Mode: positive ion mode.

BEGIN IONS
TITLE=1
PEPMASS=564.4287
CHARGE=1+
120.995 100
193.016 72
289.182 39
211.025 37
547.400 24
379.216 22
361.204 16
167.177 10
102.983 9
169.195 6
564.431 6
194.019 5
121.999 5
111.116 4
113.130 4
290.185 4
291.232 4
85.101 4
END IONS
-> C30H62NO6S+; most likely C30H58O6S as [M+NH4]+. No structure assigned. Likely class: Carboxylic acids and derivatives. Estimated probability 0.96. Retention time: 1026 s.
Chance of each structure for C30H58O6S [M+NH4]+: Propanoic acid, 3,3'-sulfonylbis-, didodecyl ester, CCCCCCCCCCCCOC(=O)CCS(=O)(=O)CCC(=O)OCCCCCCCCCCCC 50%; CC(C)CCCCCCCCCOC(=O)CCS(=O)(=O)CCC(=O)OCCCCCCCCCC(C)C (in silico) 4%; other 46%

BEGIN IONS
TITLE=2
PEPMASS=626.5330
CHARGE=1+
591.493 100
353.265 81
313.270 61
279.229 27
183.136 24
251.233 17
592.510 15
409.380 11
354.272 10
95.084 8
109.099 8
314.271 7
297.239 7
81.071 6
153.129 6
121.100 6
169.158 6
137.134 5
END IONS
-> Best ion formula, uncertain: C37H72NO6+. Retention time: 1077 s.

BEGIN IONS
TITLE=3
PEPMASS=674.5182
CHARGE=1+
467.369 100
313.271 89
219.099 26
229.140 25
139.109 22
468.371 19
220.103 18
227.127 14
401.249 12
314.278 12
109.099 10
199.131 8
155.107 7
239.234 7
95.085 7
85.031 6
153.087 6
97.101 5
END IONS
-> C37H72NO9+; most likely C37H68O9 as [M+NH4]+. No structure assigned. Likely class: Glycerolipids. Estimated probability 0.95. Retention time: 986 s.

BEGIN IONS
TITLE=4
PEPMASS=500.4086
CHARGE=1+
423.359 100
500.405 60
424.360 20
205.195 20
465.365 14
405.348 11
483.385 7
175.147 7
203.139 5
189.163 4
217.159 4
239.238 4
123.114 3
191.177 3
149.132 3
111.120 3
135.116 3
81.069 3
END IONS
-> C32H54NO3+; most likely C32H50O3 as [M+NH4]+. No structure assigned. Estimated probability 0.95. Retention time: 985 s.

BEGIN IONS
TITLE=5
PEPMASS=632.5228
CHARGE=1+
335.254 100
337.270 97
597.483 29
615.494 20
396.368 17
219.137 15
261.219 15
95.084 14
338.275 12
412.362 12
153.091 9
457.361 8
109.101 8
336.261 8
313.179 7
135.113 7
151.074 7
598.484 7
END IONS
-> Fragment formulas: 615.494 C39H67O5+, 597.483 C39H65O4+, 261.219 C18H29O+, 219.137 C14H19O2+. diacylglycerol; DG 18:2_18:3; C39H66O5; [M+NH4]+. Retention time: 1095 s.

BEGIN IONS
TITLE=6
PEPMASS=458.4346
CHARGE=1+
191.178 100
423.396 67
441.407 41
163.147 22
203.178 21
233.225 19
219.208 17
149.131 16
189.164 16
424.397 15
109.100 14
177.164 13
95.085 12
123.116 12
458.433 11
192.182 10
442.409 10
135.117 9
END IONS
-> Ion formula C31H56NO+; adduct and structure open. Estimated probability 0.98. Retention time: 1107 s.

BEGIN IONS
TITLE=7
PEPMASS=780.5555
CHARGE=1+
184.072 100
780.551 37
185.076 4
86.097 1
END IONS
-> C44H79NO8P+; most likely C44H78NO8P as [M+H]+. No structure assigned. Likely class: Glycerophospholipids. Estimated probability 1.00. Retention time: 1045 s.

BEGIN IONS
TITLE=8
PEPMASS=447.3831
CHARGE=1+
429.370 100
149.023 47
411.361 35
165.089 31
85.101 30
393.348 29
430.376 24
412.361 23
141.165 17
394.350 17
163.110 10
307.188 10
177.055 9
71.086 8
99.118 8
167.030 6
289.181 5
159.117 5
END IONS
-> Fragment formulas: 429.370 C29H49O2+, 411.361 C29H47O+, 165.089 C10H13O2+. C29H51O3+; most likely C29H50O3 as [M+H]+. No structure assigned. Estimated probability 0.96. Retention time: 991 s.
Chance of each structure for C29H50O3 [M+H]+: Tocopherylquinone, CC1=C(C)C(=O)C(CCC(C)(O)CCCC(C)CCCC(C)CCCC(C)C)=C(C)C1=O 35%; Cc1c(O)c(C)c2c(c1CO)OC(C)(CCCC(C)CCCC(C)CCCC(C)C)CC2 18%; CCC(CCC(C)C1CCC2C3CC(=O)C4(O)CC(O)CCC4(C)C3CCC12C)C(C)C 6%; other 41%

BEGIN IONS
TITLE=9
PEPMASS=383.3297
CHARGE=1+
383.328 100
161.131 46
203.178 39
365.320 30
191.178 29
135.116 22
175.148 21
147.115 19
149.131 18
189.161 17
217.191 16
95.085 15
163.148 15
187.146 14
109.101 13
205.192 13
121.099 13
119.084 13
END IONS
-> Ion formula C27H43O+; adduct and structure open. Estimated probability 0.99. Retention time: 1076 s.

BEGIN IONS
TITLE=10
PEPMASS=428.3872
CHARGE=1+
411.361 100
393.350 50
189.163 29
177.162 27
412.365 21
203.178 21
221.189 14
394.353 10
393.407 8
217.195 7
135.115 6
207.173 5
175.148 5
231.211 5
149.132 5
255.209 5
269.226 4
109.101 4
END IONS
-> Assigned ions: 411.361 C29H47O+, 393.350 C29H45+, 189.163 C14H21+. Ion formula C29H50NO+; adduct and structure open. Estimated probability 1.00. Retention time: 1014 s.

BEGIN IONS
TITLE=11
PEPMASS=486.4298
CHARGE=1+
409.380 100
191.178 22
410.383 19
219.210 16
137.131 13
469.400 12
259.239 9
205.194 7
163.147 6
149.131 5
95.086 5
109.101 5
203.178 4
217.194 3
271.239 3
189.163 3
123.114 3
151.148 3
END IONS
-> Ion formula C32H56NO2+; adduct and structure open. Likely class: Prenol lipids. Estimated probability 0.99. Retention time: 1127 s.

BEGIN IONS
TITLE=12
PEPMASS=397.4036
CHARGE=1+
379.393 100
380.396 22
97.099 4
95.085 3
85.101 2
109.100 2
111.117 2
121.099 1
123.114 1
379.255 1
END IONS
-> C26H53O2+; most likely C26H52O2 as [M+H]+. No structure assigned. Likely class: Fatty Acyls. Estimated probability 0.99. Retention time: 1040 s.
Chance of each structure for C26H52O2 [M+H]+: CCCCCCCCCCCCCCCCCCCC(=O)CCCCCCO (in silico) 7%; CCCCCCCCCCCCCCCCCCCC(=O)CC(O)CCCC (in silico) 3%; other 90%

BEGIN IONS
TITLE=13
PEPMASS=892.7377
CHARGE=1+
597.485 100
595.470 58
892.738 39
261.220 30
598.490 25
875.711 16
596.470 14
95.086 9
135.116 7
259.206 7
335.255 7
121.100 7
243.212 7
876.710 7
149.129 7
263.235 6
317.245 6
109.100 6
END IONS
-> Level 3: TG 54:8 | C57H94O6 | [M+NH4]+. Retention time: 1106 s.

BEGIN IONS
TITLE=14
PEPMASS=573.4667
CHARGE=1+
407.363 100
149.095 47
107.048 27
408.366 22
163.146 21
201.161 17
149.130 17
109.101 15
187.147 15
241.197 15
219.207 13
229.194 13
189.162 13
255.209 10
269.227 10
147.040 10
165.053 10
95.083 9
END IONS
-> Assigned ions: 407.363 C30H47+, 187.147 C14H19+, 163.146 C12H19+, 149.095 C10H13O+, 109.101 C8H13+, 107.048 C7H7O+. Ion formula C40H61O2+; adduct and structure open. Estimated probability 0.91. Retention time: 1116 s.

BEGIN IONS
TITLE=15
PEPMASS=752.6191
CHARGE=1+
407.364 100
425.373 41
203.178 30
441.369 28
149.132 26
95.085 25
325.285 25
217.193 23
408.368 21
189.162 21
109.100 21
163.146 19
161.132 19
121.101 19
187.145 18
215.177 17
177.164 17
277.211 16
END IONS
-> C48H82NO5+; most likely C48H78O5 as [M+NH4]+. No structure assigned. Estimated probability 0.93. Retention time: 1110 s.

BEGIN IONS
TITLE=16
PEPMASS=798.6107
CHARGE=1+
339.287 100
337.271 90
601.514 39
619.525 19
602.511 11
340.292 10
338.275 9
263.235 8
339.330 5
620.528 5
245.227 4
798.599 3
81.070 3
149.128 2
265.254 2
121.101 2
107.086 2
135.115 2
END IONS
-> Head-group and chain ions give monogalactosyldiacylglycerol: MGDG 18:1_18:2, C45H80O10, [M+NH4]+. Retention time: 1078 s.

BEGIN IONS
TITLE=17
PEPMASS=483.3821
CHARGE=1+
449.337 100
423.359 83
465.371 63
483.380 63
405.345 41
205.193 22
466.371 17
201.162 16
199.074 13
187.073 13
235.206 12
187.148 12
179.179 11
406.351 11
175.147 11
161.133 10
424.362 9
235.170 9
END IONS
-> Fragments: 465.371 C32H49O2+, 449.337 C31H45O2+, 423.359 C30H47O+, 205.193 C15H25+, 201.162 C15H21+, 199.074 C13H11O2+. Ion formula C32H51O3+; adduct and structure open. Estimated probability 0.99. Retention time: 982 s.
Chance of each structure for C32H50O3 [M+H]+: C=C(C)C1CCC2(COC(C)=O)CCC3(C)C(CCC4C5(C)CCC(=O)C(C)(C)C5CCC43C)C12 15%; other 85%

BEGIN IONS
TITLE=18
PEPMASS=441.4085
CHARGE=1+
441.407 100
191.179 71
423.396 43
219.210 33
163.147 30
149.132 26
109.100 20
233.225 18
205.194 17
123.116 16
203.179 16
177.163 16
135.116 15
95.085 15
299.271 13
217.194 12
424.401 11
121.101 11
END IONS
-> Ion formula C31H53O+; adduct and structure open. Likely class: Prenol lipids. Estimated probability 1.00. Retention time: 1108 s.

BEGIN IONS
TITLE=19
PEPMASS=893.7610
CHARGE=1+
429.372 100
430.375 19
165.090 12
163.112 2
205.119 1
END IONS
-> Ion formula C58H101O6+; adduct and structure open. Estimated probability 0.97. Retention time: 990 s.

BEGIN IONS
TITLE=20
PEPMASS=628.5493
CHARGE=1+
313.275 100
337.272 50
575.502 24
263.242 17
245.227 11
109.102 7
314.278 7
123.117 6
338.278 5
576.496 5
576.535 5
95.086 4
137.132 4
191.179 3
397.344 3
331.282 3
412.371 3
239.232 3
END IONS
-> Ion formula C37H74NO6+; adduct and structure open. Estimated probability 0.99. Retention time: 1070 s.

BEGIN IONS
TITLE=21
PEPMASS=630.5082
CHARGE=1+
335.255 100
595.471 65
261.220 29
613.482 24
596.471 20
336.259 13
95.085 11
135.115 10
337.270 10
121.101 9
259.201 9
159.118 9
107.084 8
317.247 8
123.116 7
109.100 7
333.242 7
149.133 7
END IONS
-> Fragments are those of a diacylglycerol. Mass fits DG 18:3_18:3, C39H64O5, as [M+NH4]+. Retention time: 1053 s.

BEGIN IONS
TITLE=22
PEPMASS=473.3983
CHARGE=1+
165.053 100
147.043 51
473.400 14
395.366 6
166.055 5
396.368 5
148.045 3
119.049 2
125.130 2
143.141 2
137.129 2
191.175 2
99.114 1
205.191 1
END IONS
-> C31H53O3+; most likely C31H52O3 as [M+H]+. No structure assigned. Likely class: Cinnamic acids and derivatives. Estimated probability 0.98. Retention time: 1117 s.
Chance of each structure for C31H52O3 [M+H]+: docosyl 3-(4-hydroxyphenyl)prop-2-enoate, CCCCCCCCCCCCCCCCCCCCCCOC(=O)C=Cc1ccc(O)cc1 46%; other 54%

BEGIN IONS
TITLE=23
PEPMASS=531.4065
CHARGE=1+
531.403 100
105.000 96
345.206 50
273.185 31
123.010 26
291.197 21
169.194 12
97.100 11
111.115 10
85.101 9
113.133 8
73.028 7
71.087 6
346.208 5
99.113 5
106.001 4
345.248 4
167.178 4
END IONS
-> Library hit: CCCCCCCCCCCCOC(=O)CCSCCC(=O)OCCCCCCC(O)CCCCC; C30H58O5S; [M+H]+. The spectrum does not place double bonds or branches. (Organic acids and derivatives / Carboxylic acids and derivatives). Retention time: 1008 s.

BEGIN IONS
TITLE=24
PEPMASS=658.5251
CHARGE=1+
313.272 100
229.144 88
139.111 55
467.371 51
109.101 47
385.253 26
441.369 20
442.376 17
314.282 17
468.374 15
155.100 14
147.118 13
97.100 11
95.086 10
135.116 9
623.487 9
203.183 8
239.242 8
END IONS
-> Ion formula C37H72NO8+; adduct and structure open. Estimated probability 1.00. Retention time: 989 s.

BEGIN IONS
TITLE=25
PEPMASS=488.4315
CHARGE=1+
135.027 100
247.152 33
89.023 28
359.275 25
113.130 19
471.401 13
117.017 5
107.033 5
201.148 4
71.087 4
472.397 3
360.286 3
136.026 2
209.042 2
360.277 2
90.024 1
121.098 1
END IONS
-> C28H58NO5+; most likely C28H54O5 as [M+NH4]+. No structure assigned. Estimated probability 0.99. Retention time: 1066 s.

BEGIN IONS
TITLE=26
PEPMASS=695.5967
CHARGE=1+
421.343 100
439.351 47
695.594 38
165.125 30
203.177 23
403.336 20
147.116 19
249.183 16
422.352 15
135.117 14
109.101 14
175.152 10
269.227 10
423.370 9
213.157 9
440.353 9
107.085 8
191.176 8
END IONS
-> Assigned ions: 421.343 C30H45O+, 249.183 C16H25O2+, 203.177 C15H23+, 147.116 C11H15+, 109.101 C8H13+, 107.085 C8H11+. Ion formula C46H79O4+; adduct and structure open. Estimated probability 0.94. Retention time: 1132 s.

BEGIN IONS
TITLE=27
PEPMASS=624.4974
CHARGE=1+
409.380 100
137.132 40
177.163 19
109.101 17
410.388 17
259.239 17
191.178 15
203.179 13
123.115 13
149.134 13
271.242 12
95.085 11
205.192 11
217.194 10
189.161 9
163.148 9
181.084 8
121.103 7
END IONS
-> C40H66NO4+; most likely C40H62O4 as [M+NH4]+. No structure assigned. Likely class: Prenol lipids. Estimated probability 0.95. Retention time: 1115 s.

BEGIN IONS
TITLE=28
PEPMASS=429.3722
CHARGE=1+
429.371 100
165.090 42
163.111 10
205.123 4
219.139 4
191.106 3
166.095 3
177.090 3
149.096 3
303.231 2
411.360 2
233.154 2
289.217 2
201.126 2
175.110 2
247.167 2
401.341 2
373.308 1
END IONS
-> Ion formula C29H49O2+; adduct and structure open. Likely class: Prenol lipids. Estimated probability 0.98. Retention time: 989 s.

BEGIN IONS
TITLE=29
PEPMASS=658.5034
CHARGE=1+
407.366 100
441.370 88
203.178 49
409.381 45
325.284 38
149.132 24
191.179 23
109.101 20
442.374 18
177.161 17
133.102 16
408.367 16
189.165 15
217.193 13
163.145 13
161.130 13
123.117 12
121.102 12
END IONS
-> Assigned ions: 441.370 C30H49O2+, 407.366 C30H47+. C40H68NO6+; most likely C40H64O6 as [M+NH4]+. No structure assigned. Estimated probability 0.94. Retention time: 1013 s.

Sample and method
Organism: Euphorbia acanthothamnos
Mass spectrometer: maXis
Material: whole plant, pooled specimens
Setting: botanical garden greenhouse
Extract: ethyl acetate then acetonitrile
Method: LC-MS/MS reverse phase C18, ESI positive, qTOF maXis II
Study: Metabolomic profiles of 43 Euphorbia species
Tags: Euphorbia, LC-MS
Repository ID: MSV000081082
